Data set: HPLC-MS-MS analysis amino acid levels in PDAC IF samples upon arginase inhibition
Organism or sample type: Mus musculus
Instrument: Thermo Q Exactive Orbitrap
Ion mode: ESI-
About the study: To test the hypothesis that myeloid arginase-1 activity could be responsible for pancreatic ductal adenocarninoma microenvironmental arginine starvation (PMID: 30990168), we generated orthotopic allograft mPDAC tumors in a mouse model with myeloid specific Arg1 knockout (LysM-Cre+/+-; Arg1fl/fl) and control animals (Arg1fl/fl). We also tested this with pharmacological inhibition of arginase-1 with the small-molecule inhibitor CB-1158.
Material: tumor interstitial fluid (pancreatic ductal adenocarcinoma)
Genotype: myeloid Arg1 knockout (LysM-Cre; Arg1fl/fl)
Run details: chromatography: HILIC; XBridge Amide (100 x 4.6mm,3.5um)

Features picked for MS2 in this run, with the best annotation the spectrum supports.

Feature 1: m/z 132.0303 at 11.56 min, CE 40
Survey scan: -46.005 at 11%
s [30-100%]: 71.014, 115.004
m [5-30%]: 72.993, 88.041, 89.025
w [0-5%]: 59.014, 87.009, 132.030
Ion formula C4H6NO4-; adduct and structure open.
Fragment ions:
- m/z 71.014 C3H3O2-
- m/z 72.993 C2HO3-
- m/z 88.041 C3H6NO2-
- m/z 89.025 C3H5O3-
- m/z 115.004 C4H3O4-
- m/z 132.030 precursor

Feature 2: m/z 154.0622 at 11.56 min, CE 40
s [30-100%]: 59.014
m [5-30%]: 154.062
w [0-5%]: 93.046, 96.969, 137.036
Ion formula C6H8N3O2-; adduct and structure open. Likely class: Carboxylic acids and derivatives.
Fragment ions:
- m/z 59.014 C2H3O2-
- m/z 154.062 precursor

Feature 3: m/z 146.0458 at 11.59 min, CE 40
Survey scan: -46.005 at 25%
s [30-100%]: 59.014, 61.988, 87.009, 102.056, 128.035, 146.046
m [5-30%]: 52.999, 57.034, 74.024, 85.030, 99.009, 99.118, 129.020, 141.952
Ion formula C5H8NO4-; adduct and structure open. Likely class: Carboxylic acids and derivatives.
Fragment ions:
- m/z 57.034 C3H5O-
- m/z 59.014 C2H3O2-
- m/z 74.024 C2H4NO2-
- m/z 85.030 C4H5O2-
- m/z 87.009 C3H3O3-
- m/z 99.009 C4H3O3-
- m/z 102.056 C4H8NO2-
- m/z 128.035 C5H6NO3-
- m/z 129.020 C5H5O4-
- m/z 146.046 precursor

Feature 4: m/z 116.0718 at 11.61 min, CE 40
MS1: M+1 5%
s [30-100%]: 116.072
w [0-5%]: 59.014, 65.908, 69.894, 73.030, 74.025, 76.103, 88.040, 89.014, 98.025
Ion formula C5H10NO2-; adduct and structure open. Likely class: Carboxylic acids and derivatives.
Fragment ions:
- m/z 59.014 C2H3O2-
- m/z 73.030 C3H5O2-
- m/z 74.025 C2H4NO2-
- m/z 88.040 C3H6NO2-
- m/z 116.072 precursor

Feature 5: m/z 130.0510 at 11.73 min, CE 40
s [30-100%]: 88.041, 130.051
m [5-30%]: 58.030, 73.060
Ion formula C5H8NO3-; adduct and structure open.
Fragment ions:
- m/z 58.030 C2H4NO-
- m/z 88.041 C3H6NO2-
- m/z 130.051 precursor

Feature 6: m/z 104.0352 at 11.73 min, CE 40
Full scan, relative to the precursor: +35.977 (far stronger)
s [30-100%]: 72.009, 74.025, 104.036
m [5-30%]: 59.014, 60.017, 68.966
Ion C3H6NO3-, likely [M-H]- of C3H7NO3; structure open.
Possible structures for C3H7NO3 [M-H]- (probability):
- SERINE, NC(CO)C(=O)O: 41%
- 2,3-dihydroxypropanamide, NC(=O)C(O)CO: 11%
- N,2-dihydroxy-N-methylacetamide, CN(O)C(=O)CO (in silico): 3%
- not listed: 45%
Fragment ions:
- m/z 59.014 C2H3O2-
- m/z 72.009 C2H2NO2-
- m/z 74.025 C2H4NO2-
- m/z 104.036 precursor

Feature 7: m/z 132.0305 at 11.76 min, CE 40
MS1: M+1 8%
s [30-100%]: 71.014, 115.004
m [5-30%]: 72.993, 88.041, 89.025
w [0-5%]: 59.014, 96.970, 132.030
Aspartic acid, NC(CC(=O)O)C(=O)O; C4H7NO4, [M-H]-. No standard was run. Likely class: Carboxylic acids and derivatives.
Possible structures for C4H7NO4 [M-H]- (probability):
- Aspartic acid, NC(CC(=O)O)C(=O)O: 95%
- not listed: 5%
Fragment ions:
- m/z 71.014 C3H3O2-
- m/z 72.993 C2HO3-
- m/z 88.041 C3H6NO2-
- m/z 89.025 C3H5O3-
- m/z 115.004 C4H3O4-
- m/z 132.030 precursor

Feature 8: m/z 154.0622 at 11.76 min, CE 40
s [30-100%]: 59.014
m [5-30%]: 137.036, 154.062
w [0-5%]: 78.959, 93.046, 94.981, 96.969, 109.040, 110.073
Ion formula C6H8N3O2-; adduct and structure open.
Fragment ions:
- m/z 59.014 C2H3O2-
- m/z 93.046 C5H5N2-
- m/z 137.036 C6H5N2O2-
- m/z 154.062 precursor

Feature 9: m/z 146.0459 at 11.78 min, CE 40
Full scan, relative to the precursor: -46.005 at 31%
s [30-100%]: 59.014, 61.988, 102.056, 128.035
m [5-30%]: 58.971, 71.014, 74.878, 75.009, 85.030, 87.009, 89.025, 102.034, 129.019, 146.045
Ion formula C5H8NO4-; adduct and structure open. Likely class: Carboxylic acids and derivatives.
Fragment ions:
- m/z 59.014 C2H3O2-
- m/z 71.014 C3H3O2-
- m/z 75.009 C2H3O3-
- m/z 85.030 C4H5O2-
- m/z 87.009 C3H3O3-
- m/z 89.025 C3H5O3-
- m/z 102.056 C4H8NO2-
- m/z 128.035 C5H6NO3-
- m/z 129.019 C5H5O4-
- m/z 146.045 precursor

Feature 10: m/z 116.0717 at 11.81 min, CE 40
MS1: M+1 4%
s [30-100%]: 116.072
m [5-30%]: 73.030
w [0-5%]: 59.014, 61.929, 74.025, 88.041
Ion formula C5H10NO2-; adduct and structure open.
Fragment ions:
- m/z 59.014 C2H3O2-
- m/z 73.030 C3H5O2-
- m/z 74.025 C2H4NO2-
- m/z 88.041 C3H6NO2-
- m/z 116.072 precursor

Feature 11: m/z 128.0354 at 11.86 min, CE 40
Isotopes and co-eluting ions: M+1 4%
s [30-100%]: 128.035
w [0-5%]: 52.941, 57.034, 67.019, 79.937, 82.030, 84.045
Ion formula C5H6NO3-; adduct and structure open. Likely class: Carboxylic acids and derivatives.
Fragment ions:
- m/z 57.034 C3H5O-
- m/z 67.019 C4H3O-
- m/z 82.030 C4H4NO-
- m/z 84.045 C4H6NO-
- m/z 128.035 precursor

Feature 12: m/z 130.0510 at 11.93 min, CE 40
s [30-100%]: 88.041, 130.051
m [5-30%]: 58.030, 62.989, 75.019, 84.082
Ion formula C5H8NO3-; adduct and structure open. Likely class: Carboxylic acids and derivatives.
Fragment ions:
- m/z 58.030 C2H4NO-
- m/z 88.041 C3H6NO2-
- m/z 130.051 precursor
